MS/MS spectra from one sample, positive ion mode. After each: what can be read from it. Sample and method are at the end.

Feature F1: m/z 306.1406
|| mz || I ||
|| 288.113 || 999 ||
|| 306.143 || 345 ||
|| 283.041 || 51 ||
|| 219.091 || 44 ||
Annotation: Unknown. Eluted at 1.8 min.

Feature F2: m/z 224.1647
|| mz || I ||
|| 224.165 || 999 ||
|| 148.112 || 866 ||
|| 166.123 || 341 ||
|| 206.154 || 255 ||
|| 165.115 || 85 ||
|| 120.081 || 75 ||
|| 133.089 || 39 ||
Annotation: Ion C13H22NO2+, likely [M+H]+ of C13H21NO2; structure open. Likely class: Benzene and substituted derivatives. Eluted at 1.8 min.
Candidates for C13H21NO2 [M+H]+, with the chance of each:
  2-[N-(1-hydroxypropan-2-yl)-4-methylanilino]propan-1-ol, Cc1ccc(N(C(C)CO)C(C)CO)cc1, p=0.08
  2-[N-(1-hydroxypropan-2-yl)-3-methylanilino]propan-1-ol, Cc1cccc(N(C(C)CO)C(C)CO)c1, p=0.03
  something else, p=0.89

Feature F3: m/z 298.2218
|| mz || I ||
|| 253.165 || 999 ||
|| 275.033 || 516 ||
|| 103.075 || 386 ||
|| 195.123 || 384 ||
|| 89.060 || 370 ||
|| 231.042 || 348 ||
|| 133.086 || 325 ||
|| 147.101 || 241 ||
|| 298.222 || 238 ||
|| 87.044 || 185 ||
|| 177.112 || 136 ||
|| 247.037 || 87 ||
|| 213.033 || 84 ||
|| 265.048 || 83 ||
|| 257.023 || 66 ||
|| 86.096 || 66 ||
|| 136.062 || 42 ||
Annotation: Ion C13H32NO6+, likely [M+NH4]+ of C13H28O6; structure open. Eluted at 1.8 min.

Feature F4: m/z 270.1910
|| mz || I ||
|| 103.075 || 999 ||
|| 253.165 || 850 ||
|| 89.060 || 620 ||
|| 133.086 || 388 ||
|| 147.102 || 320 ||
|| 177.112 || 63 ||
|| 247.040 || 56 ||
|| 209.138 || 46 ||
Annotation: [M+NH4]+ of C11H24O6: 2,5,8,11,14-Pentaoxahexadecan-16-ol, COCCOCCOCCOCCOCCO. Likely class: Organooxygen compounds. Eluted at 1.8 min.
Candidates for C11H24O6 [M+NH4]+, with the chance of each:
  2,5,8,11,14-Pentaoxahexadecan-16-ol, COCCOCCOCCOCCOCCO, p=0.95
  something else, p=0.05

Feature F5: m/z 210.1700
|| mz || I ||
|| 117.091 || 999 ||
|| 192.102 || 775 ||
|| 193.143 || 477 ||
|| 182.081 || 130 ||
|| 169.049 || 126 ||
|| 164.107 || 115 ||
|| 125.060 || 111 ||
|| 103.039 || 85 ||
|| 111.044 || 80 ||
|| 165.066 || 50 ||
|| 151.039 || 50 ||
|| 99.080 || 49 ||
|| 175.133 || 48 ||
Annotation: Composition C9H24NO4+; not identified further. Another ion of the same compound would help confirm this. Eluted at 1.8 min.

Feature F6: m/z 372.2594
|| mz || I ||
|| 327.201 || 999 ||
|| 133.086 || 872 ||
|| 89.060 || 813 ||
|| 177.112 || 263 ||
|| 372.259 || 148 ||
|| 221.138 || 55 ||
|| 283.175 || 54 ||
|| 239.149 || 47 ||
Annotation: Ion C16H38NO8+, likely [M+NH4]+ of C16H34O8; structure open. Likely class: Organooxygen compounds. Eluted at 1.8 min.
Candidates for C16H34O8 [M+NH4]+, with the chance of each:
  CCOCCOCCOCCOCCOCCOCCOCCO, p=0.20
  something else, p=0.80

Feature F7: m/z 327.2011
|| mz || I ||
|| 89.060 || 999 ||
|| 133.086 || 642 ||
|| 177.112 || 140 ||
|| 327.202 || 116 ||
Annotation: Composition C14H31O8+; not identified further. Likely class: Organooxygen compounds. Eluted at 1.9 min.

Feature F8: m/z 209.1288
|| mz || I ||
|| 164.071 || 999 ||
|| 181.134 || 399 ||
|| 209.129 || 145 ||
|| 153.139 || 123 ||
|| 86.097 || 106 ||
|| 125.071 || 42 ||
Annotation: Composition C11H17N2O2+; not identified further. Likely class: Carboxylic acids and derivatives. Eluted at 1.9 min.

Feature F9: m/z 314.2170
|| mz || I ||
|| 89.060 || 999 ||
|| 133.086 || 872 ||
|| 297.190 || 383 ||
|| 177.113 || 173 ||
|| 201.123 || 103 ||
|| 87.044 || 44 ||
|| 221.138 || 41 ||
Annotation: Ion C13H32NO7+, likely [M+NH4]+ of C13H28O7; structure open. Likely class: Organooxygen compounds. Eluted at 1.9 min.
Candidates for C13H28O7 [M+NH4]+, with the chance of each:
  hexaethylene glycol monomethyl ether, COCCOCCOCCOCCOCCOCCO, p=0.30
  OCCCOCCOCCOCCOCCOCCO, p=0.25
  CC(O)COCCOCCOCCOCCOCCO, p=0.07
  something else, p=0.38

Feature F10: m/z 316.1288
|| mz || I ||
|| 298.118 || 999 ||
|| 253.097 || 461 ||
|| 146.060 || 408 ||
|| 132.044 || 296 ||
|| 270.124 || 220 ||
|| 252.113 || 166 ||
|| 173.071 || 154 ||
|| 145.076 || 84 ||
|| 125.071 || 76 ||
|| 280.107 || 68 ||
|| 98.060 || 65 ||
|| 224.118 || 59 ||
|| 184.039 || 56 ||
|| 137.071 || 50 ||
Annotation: Ion C16H18N3O4+, likely [M+H]+ of C16H17N3O4; structure open. Eluted at 1.9 min.
Candidates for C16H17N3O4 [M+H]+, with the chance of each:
  Asperochramide D, O=C1NC(CC2(O)C(=O)Nc3ccccc32)C(=O)N2CCCC12, p=0.34
  O=C1C2CC3(O)c4cccc(O)c4NC3N2C(=O)C2CCCN12 (in silico), p=0.03
  something else, p=0.63

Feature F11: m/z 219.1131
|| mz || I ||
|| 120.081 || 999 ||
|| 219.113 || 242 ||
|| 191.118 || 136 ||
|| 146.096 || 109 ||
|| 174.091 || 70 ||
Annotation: Composition C12H15N2O2+; not identified further. Likely class: Carboxylic acids and derivatives. Eluted at 2.0 min.
Candidates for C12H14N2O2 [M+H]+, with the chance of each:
  Cyclo(L-Phe-Ala), CC1NC(=O)C(Cc2ccccc2)NC1=O, p=0.46
  something else, p=0.54

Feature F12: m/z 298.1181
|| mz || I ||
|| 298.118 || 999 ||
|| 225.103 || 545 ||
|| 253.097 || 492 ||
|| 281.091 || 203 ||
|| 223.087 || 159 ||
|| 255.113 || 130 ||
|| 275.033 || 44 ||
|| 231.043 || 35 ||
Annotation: Composition C16H16N3O3+; not identified further. Eluted at 2.0 min.

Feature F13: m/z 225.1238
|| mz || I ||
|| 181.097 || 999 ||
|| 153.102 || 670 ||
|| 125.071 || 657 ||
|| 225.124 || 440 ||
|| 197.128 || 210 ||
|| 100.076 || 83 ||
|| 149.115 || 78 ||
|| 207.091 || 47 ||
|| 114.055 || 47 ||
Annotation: Composition C11H17N2O3+; not identified further. Eluted at 2.0 min.

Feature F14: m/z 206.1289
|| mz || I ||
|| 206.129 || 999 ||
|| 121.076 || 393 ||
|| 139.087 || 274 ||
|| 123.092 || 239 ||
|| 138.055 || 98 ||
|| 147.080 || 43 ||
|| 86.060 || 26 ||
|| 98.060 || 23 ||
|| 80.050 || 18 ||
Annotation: Composition C11H16N3O+; not identified further. Likely class: Diazines. Eluted at 2.0 min.

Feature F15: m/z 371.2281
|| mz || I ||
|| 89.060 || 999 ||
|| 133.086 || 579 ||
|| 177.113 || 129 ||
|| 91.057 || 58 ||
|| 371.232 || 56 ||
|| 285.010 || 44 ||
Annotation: [M+H]+ of C16H34O9: Octaethylene glycol, OCCOCCOCCOCCOCCOCCOCCOCCO. Likely class: Organooxygen compounds. Eluted at 2.0 min.
Candidates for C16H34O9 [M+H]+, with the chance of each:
  Octaethylene glycol, OCCOCCOCCOCCOCCOCCOCCOCCO, p=0.92
  something else, p=0.08

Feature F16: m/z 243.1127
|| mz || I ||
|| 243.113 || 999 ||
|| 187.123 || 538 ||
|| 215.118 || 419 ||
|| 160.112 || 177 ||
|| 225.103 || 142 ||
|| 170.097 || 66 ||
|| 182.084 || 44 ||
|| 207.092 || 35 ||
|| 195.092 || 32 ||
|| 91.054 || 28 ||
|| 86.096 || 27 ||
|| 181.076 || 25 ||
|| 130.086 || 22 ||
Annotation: Composition C14H15N2O2+; not identified further. Eluted at 2.0 min.

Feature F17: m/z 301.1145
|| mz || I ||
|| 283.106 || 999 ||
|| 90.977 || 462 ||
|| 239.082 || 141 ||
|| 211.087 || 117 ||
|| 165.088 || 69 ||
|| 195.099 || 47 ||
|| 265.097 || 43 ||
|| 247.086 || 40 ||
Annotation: Unknown. Eluted at 2.1 min.

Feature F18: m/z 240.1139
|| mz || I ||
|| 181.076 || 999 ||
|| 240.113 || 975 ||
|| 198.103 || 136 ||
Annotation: Ion C14H14N3O+, likely [M+H]+ of C14H13N3O; structure open. Eluted at 2.1 min.
Candidates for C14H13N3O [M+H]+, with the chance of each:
  CC(=O)NCc1nccc2c1[nH]c1ccccc12 (in silico), p=0.10
  N-(4-quinoxalin-6-ylbut-3-ynyl)acetamide, CC(=O)NCCC#Cc1ccc2nccnc2c1, p=0.05
  N-(4-quinoxalin-2-ylbut-3-ynyl)acetamide, CC(=O)NCCC#Cc1cnc2ccccc2n1, p=0.04
  something else, p=0.81

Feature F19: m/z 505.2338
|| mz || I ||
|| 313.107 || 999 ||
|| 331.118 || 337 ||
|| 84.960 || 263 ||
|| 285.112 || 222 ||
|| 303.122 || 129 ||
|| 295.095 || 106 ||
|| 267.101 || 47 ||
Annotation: No confident match or formula. Eluted at 2.1 min.

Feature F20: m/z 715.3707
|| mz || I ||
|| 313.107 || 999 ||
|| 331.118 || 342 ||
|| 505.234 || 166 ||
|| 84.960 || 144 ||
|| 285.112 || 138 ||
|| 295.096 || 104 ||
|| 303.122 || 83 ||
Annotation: Unassigned. Eluted at 2.1 min.

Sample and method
Source: Amycolatopsis
MS platform: Q-Exactive
Preparation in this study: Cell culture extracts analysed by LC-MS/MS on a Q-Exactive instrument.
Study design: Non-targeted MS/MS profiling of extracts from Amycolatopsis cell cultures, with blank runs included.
This injection: material: cell culture extract; method: Q-Exactive LC-MS/MS
Title: Amycolatopsis Extracts
Accession: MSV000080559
